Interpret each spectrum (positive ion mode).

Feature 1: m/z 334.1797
(70.065 26) [C4H8N+]
(72.081 16) [C4H10N+]
(84.044 4) [C4H6NO+]
(84.081 19) [C5H10N+]
(86.096 100) [C5H12N+]
(104.053 11) [C4H10NS+]
(110.071 5) [C5H8N3+]
(116.070 9) [C5H10NO2+]
(120.081 14) [C8H10N+]
(129.102 13) [C6H13N2O+]
(133.032 4) [C5H9O2S+]
(136.076 9) [C8H10NO+ (C6H18N2O3S lost)]
(137.060 20) [C8H9O2+ (C6H19N3O2S lost)]
(150.058 22) [C5H12NO2S+ (C9H16N2O2 lost)]
(157.134 83) [C8H17N2O+ (C6H11NO3S lost)]
(167.070 20) [C9H11O3+ (C5H17N3OS lost)]
(185.129 25) [C9H17N2O2+ (C5H11NO2S lost)]
(288.170 11)
Which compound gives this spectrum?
Ion C14H28N3O4S+, likely [M+H]+ of C14H27N3O4S; structure open. RT 125 s.
Ranked candidates for C14H27N3O4S [M+H]+: Ala-Ile-Met, CCC(C)C(NC(=O)C(C)N)C(=O)NC(CCSC)C(=O)O: 30% | Ala-Leu-Met, CSCCC(NC(=O)C(CC(C)C)NC(=O)C(C)N)C(=O)O: 8% | not listed: 62%

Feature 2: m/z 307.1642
(69.034 2) [C4H5O+]
(69.070 8) [C5H9+]
(70.065 48) [C4H8N+]
(72.081 10) [C4H10N+]
(84.044 3) [C4H6NO+]
(84.081 7) [C5H10N+]
(85.029 2) [C4H5O2+]
(86.097 18) [C5H12N+]
(87.044 12) [C4H7O2+]
(93.070 2) [C7H9+]
(96.044 28) [C5H6NO+]
(97.065 5) [C6H9O+]
(101.060 3) [C5H9O2+]
(113.060 2) [C6H9O2+ (C10H14N2O2 lost)]
(114.055 21) [C5H8NO2+ (C11H15NO2 lost)]
(115.039 2) [C5H7O3+ (C11H16N2O lost)]
(116.071 50) [C5H10NO2+ (C11H13NO2 lost)]
(120.081 11) [C8H10N+ (C8H13NO4 lost)]
(123.080 3) [C8H11O+ (C8H12N2O3 lost)]
(129.102 5) [C6H13N2O+ (C10H10O3 lost)]
(130.065 5) [C9H8N+ (C7H15NO4 lost)]
(148.075 2) [C9H10NO+ (C7H13NO3 lost)]
(153.054 6) [C8H9O3+ (C8H14N2O lost)]
(160.061 3) [C6H10NO4+ (C10H13N lost)]
(165.037 3)
(166.123 6) [C10H16NO+ (C6H7NO3 lost)]
(172.076 3) [C11H10NO+ (C5H13NO3 lost)]
(176.071 3) [C10H10NO2+ (C6H13NO2 lost)]
(180.102 2) [C10H14NO2+ (C6H9NO2 lost)]
(182.118 5) [C10H16NO2+ (C6H7NO2 lost)]
(185.081 16) [C9H13O4+ (C7H10N2 lost)]
(186.091 3) [C12H12NO+ (C4H11NO3 lost)]
(190.086 7) [C11H12NO2+ (C5H11NO2 lost)]
(212.129 7) [C11H18NO3+ (C5H5NO lost)]
(262.106 2) [C14H16NO4+ (C2H7N lost)]
(307.165 100) [precursor]
Best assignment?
The ion is C16H23N2O4+. RT 127 s.

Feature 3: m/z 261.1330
(55.055 6) [C4H7+]
(57.034 20) [C3H5O+]
(69.070 6) [C5H9+ (C7H12O6 lost)]
(70.065 14)
(72.081 7)
(79.055 10) [C6H7+ (C6H14O6 lost)]
(81.034 7) [C5H5O+ (C7H16O5 lost)]
(81.070 37) [C6H9+ (C6H12O6 lost)]
(84.081 12)
(86.096 26)
(95.049 6) [C6H7O+ (C6H14O5 lost)]
(95.086 34) [C7H11+ (C5H10O6 lost)]
(99.044 6) [C5H7O2+ (C7H14O4 lost)]
(101.060 13) [C5H9O2+ (C7H12O4 lost)]
(105.070 11) [C8H9+ (C4H12O6 lost)]
(117.055 38) [C5H9O3+ (C7H12O3 lost)]
(120.081 16)
(123.080 100) [C8H11O+ (C4H10O5 lost)]
(127.075 11) [C7H11O2+ (C5H10O4 lost)]
(129.102 9)
(141.091 14) [C8H13O2+ (C4H8O4 lost)]
(145.086 7) [C7H13O3+ (C5H8O3 lost)]
(146.045 8)
(151.075 51) [C9H11O2+ (C3H10O4 lost)]
(167.106 9) [C10H15O2+ (C2H6O4 lost)]
(169.086 15) [C9H13O3+ (C3H8O3 lost)]
(179.107 9) [C11H15O2+ (CH6O4 lost)]
(187.097 21) [C9H15O4+ (C3H6O2 lost)]
(191.106 7)
(197.117 8) [C11H17O3+ (CH2O2 + H2O lost)]
(209.117 19)
(225.112 6) [C12H17O4+ (2 H2O lost)]
(227.128 8)
(243.123 34) [C12H19O5+ (H2O lost)]
(245.139 13)
Which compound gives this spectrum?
Level 4: C12H20O6 | [M+H]+. RT 130 s.

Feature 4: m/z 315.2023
(60.056 6)
(70.065 22) [C4H8N+]
(72.081 9) [C4H10N+]
(81.070 4) [C6H9+]
(84.045 3) [C4H6NO+]
(84.081 8) [C5H10N+]
(85.029 3) [C4H5O2+]
(86.096 19) [C5H12N+]
(95.085 9) [C7H11+]
(105.033 8) [C7H5O+]
(112.087 10) [C5H10N3+]
(115.087 5) [C5H11N2O+]
(116.071 13) [C5H10NO2+ (C9H17N3O2 lost)]
(123.080 5) [C8H11O+ (C6H16N4O3 lost)]
(129.102 8) [C6H13N2O+ (C8H14N2O3 lost)]
(130.097 4) [C5H12N3O+ (C9H15NO3 lost)]
(140.106 3) [C8H14NO+ (C6H13N3O3 lost)]
(141.091 61) [C8H13O2+ (C6H14N4O2 lost)]
(149.060 51) [C9H9O2+ (C5H18N4O2 lost)]
(158.093 25) [C6H12N3O2+ (C8H15NO2 lost)]
(175.119 38) [C6H15N4O2+ (C8H12O2 lost)]
(237.160 5) [C13H21N2O2+ (CH6N2O2 lost)]
(253.203 3) [C13H25N4O+ (CH2O3 lost)]
(255.171 3) [C13H23N2O3+ (CH4N2O lost)]
(256.155 3) [C13H22NO4+ (CH5N3 lost)]
(280.164 4) [C14H22N3O3+ (H2O + NH3 lost)]
(297.192 4) [C14H25N4O3+ (H2O lost)]
(298.174 4)
(315.202 100) [precursor]
Best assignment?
Ion C14H27N4O4+, likely [M+H]+ of C14H26N4O4; structure open. Likely class: Carboxylic acids and derivatives. RT 132 s.
Ranked candidates for C14H26N4O4 [M+H]+: CCCCC(=O)CCC(=O)NC(CCCNC(=N)N)C(=O)O (in silico): 17% | not listed: 83%

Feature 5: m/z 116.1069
(56.965 4)
(57.034 2) [C3H5O+ (C3H9N lost)]
(57.070 2) [C4H9+ (C2H5NO lost)]
(69.070 2) [C5H9+ (CH5NO lost)]
(70.065 1) [C4H8N+ (C2H6O lost)]
(71.049 2) [C4H7O+ (C2H7N lost)]
(71.086 16) [C5H11+ (CH3NO lost)]
(74.060 23) [C3H8NO+ (C3H6 lost)]
(86.060 2) [C4H8NO+ (C2H6 lost)]
(88.076 16) [C4H10NO+ (C2H4 lost)]
(99.080 3) [C6H11O+ (NH3 lost)]
(116.107 100) [precursor]
What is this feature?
The ion is C6H14NO+. Likely class: Fatty Acyls. RT 133 s.

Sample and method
Source: Homo sapiens
Acquired on: Q Exactive
Run details: material: feces; dose: 10 mg feces; method: C18 RP-UHPLC Q Exactive positive
Dataset: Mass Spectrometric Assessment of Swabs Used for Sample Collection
